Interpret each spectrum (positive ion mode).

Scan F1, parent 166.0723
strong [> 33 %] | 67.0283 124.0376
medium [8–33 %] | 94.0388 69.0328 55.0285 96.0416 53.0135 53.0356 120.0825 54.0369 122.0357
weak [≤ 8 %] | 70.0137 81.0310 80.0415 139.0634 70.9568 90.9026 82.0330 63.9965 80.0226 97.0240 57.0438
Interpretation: Ion C6H8N5O+, likely [M+H]+ of C6H7N5O; structure open. Estimated probability 0.97. It comes off at 28 s.
Fragment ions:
53.0135 C2HN2+ (loss of C4H7N3O)
55.0285 C2H3N2+ (loss of C4H5N3O)
57.0438 C2H5N2+ (loss of C4H3N3O)
67.0283 C3H3N2+ (loss of C3H5N3O)
94.0388 C4H4N3+ (loss of C2H4N2O)
122.0357 C5H4N3O+ (loss of CH4N2)
Structure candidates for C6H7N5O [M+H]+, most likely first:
6-amino-7-methyl-8,9-dihydro-7H-purin-8-one, Cn1c(=O)[nH]c2ncnc(N)c21 20%
7-methoxypurin-6-amine, COn1cnc2ncnc(N)c21 6%
1-Methylguanine, Cn1c(N)nc2nc[nH]c2c1=O 5%
none of these 69%

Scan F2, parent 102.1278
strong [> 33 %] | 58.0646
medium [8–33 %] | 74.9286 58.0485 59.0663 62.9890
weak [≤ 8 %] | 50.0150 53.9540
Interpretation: Ion C6H16N+, likely [M+H]+ of C6H15N; structure open. Class: Organonitrogen compounds. Estimated probability 0.99. It comes off at 22 s.
Fragment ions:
58.0646 C3H8N+ (loss of C3H8)
Structure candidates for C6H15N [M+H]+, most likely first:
Triethylamine, CCN(CC)CC 35%
N,N-dimethylbutylamine, CCCCN(C)C 6%
1,3-Dimethylbutylamine, CC(C)CC(C)N 5%
none of these 54%

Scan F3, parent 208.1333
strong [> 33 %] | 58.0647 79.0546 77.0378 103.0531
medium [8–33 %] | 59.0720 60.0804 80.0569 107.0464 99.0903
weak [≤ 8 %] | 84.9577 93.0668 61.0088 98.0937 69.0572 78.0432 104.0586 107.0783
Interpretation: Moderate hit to Phenylalanine betaine, C[N+](C)(C)C(Cc1ccccc1)C(=O)[O-]; C12H17NO2 as [M+H]+. The formula is firmer than the structure. It comes off at 35 s.
Fragment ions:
58.0647 C3H8N+ (loss of C9H10O2)
60.0804 C3H10N+ (loss of C9H8O2)
77.0378 C6H5+ (loss of C6H13NO2)
79.0546 C6H7+ (loss of C6H11NO2)
103.0531 C8H7+ (loss of C4H11NO2)

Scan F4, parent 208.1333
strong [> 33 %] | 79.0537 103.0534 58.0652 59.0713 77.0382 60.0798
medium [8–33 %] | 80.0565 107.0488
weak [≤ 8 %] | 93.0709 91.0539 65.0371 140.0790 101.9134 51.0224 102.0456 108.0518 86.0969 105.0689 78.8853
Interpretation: C12H17NO2, seen as [M+H]+. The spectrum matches Phenylalanine betaine, C[N+](C)(C)C(Cc1ccccc1)C(=O)[O-] (MSI level 2). It comes off at 34 s.
Fragment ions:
51.0224 C4H3+ (loss of C8H15NO2)
58.0652 C3H8N+ (loss of C9H10O2)
60.0798 C3H10N+ protonated trimethylamine
79.0537 C6H7+ from *c1ccccc1
91.0539 C7H7+ benzyl/tropylium
93.0709 C7H9+ from *Cc1ccccc1
103.0534 C8H7+ (loss of C4H11NO2)
105.0689 C8H9+ (loss of C4H9NO2)
107.0488 C7H7O+ (loss of C5H11NO)

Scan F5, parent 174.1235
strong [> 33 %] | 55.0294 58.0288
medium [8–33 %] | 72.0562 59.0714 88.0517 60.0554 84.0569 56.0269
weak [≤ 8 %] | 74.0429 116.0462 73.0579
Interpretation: Ion C7H16N3O2+, likely [M+H]+ of C7H15N3O2; structure open. Estimated probability 0.91. It comes off at 36 s.
Fragment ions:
55.0294 C2H3N2+ (loss of C5H13NO2)
58.0288 C2H4NO+ (loss of C5H12N2O)
Structure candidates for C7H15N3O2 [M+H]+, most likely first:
butyl 2-(diaminomethylideneamino)acetate, CCCCOC(=O)CN=C(N)N 30%
tert-butyl 2-(diaminomethylideneamino)acetate, CC(C)(C)OC(=O)CN=C(N)N 29%
none of these 41%

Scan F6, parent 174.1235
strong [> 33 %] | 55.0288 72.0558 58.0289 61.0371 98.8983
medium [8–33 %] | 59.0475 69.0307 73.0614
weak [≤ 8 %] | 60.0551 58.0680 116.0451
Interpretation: Ion C7H16N3O2+, likely [M+H]+ of C7H15N3O2; structure open. Estimated probability 0.91. It comes off at 37 s.
Fragment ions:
55.0288 C2H3N2+ (loss of C5H13NO2)
58.0289 C2H4NO+ (loss of C5H12N2O)
Structure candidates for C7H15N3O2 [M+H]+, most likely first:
butyl 2-(diaminomethylideneamino)acetate, CCCCOC(=O)CN=C(N)N 30%
tert-butyl 2-(diaminomethylideneamino)acetate, CC(C)(C)OC(=O)CN=C(N)N 29%
none of these 41%

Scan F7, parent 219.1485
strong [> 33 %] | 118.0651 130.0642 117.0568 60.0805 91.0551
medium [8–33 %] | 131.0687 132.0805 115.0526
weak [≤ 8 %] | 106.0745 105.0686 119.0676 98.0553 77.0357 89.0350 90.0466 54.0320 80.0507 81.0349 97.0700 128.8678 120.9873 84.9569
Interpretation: The ion is C13H19N2O+. Estimated probability 1.00. It comes off at 41 s.
Fragment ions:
60.0805 C3H10N+ (loss of C10H9NO)
80.0507 C5H6N+ (loss of C8H13NO)
81.0349 C5H5O+ (loss of C8H14N2)
91.0551 C7H7+ (loss of C6H12N2O)
105.0686 C8H9+ (loss of C5H10N2O)
115.0526 C9H7+ (loss of C4H12N2O)
118.0651 C8H8N+ (loss of C5H11NO)
130.0642 C9H8N+ (loss of C4H11NO)
132.0805 C9H10N+ (loss of C4H9NO)

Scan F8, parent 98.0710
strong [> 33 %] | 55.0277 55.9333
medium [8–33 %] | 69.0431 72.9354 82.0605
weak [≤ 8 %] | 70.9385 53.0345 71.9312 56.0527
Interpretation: Ion C4H8N3+, likely [M+H]+ of C4H7N3; structure open. Estimated probability 0.97. It comes off at 29 s.
Fragment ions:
55.0277 C2H3N2+ (loss of C2H5N)
69.0431 C3H5N2+ (loss of CH3N)

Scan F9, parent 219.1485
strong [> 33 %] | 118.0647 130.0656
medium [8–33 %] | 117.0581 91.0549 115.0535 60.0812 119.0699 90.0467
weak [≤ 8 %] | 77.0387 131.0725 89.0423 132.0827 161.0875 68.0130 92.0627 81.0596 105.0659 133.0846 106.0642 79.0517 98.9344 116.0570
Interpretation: The ion is C13H19N2O+. Estimated probability 1.00. It comes off at 41 s.
Fragment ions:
60.0812 C3H10N+ (loss of C10H9NO)
77.0387 C6H5+ (loss of C7H14N2O)
91.0549 C7H7+ (loss of C6H12N2O)
115.0535 C9H7+ (loss of C4H12N2O)
118.0647 C8H8N+ (loss of C5H11NO)
130.0656 C9H8N+ (loss of C4H11NO)

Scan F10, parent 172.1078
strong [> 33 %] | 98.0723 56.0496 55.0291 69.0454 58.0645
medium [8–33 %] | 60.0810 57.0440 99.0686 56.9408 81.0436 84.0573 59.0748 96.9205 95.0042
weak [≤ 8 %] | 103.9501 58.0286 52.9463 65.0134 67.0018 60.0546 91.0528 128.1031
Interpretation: Ion C7H14N3O2+, likely [M+H]+ of C7H13N3O2; structure open. Estimated probability 0.96. It comes off at 28 s.
Fragment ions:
55.0291 C2H3N2+ (loss of C5H11NO2)
56.0496 C3H6N+ (loss of C4H8N2O2)
57.0440 C2H5N2+ (loss of C5H9NO2)
58.0286 C2H4NO+ (loss of C5H10N2O)
58.0645 C3H8N+ (loss of C4H6N2O2)
60.0810 C3H10N+ (loss of C4H4N2O2)
65.0134 C3HN2+ (loss of C4H13NO2)
69.0454 C3H5N2+ (loss of C4H9NO2)
81.0436 C4H5N2+ (loss of C3H9NO2)
Structure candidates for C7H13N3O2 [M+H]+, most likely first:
CCOC(=O)CN1CCN=C1N (in silico) 13%
none of these 87%

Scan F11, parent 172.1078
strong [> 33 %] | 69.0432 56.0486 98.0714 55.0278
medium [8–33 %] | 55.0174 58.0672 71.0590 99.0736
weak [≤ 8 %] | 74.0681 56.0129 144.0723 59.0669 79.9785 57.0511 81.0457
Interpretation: Ion C7H14N3O2+, likely [M+H]+ of C7H13N3O2; structure open. Estimated probability 0.98. It comes off at 29 s.
Fragment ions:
55.0174 C3H3O+ (loss of C4H11N3O)
55.0278 C2H3N2+ (loss of C5H11NO2)
56.0129 C2H2NO+ (loss of C5H12N2O)
56.0486 C3H6N+ (loss of C4H8N2O2)
69.0432 C3H5N2+ (loss of C4H9NO2)
71.0590 C3H7N2+ (loss of C4H7NO2)
98.0714 C4H8N3+ (loss of C3H6O2)
Structure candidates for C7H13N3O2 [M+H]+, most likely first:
CCOC(=O)CN1CCN=C1N (in silico) 13%
none of these 87%

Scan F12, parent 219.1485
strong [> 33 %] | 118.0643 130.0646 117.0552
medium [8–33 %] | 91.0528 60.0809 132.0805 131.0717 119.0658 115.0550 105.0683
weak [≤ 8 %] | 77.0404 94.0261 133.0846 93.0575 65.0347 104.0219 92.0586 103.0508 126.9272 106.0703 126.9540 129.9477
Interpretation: The ion is C13H19N2O+. Estimated probability 1.00. It comes off at 42 s.
Fragment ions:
60.0809 C3H10N+ (loss of C10H9NO)
91.0528 C7H7+ (loss of C6H12N2O)
105.0683 C8H9+ (loss of C5H10N2O)
115.0550 C9H7+ (loss of C4H12N2O)
118.0643 C8H8N+ (loss of C5H11NO)
130.0646 C9H8N+ (loss of C4H11NO)
132.0805 C9H10N+ (loss of C4H9NO)

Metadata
Organism listed for the study: Marine sponges, algae and tunicates
Study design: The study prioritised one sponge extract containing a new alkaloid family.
Material: marine sponge n-BuOH extract
Extract: n-BuOH partition of EtOH extract
Method: UPLC-QTOF MS/MS, Agilent 6545
Title: Marine Specimens Lab
Accession: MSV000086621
